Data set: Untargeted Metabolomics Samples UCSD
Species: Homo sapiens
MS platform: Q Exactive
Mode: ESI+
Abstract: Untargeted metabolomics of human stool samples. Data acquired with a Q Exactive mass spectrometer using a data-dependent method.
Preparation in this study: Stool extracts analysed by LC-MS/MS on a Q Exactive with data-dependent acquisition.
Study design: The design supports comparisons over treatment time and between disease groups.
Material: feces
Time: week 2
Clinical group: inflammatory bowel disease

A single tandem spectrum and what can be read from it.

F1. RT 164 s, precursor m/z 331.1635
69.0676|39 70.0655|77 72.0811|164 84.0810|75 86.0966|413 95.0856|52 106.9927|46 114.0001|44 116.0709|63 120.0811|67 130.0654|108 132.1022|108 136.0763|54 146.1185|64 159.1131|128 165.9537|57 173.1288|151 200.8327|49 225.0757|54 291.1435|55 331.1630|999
Likely formula C16H24N2O4 ([M+Na]+, ion C16H24N2NaO4+). Another ion of the same compound would help confirm this. Estimated probability 0.92.
Assigned peaks: 70.0655 C4H8N+ | 72.0811 C4H10N+ | 84.0810 C5H10N+ | 86.0966 C5H12N+ | 95.0856 C7H11+ | 116.0709 C5H10NO2+ | 120.0811 C8H10N+ | 130.0654 C9H8N+ | 132.1022 C6H14NO2+ | 136.0763 C8H10NO+ | 146.1185 C7H16NO2+ | 159.1131 C7H15N2O2+ | 173.1288 C8H17N2O2+ | 331.1630 precursor
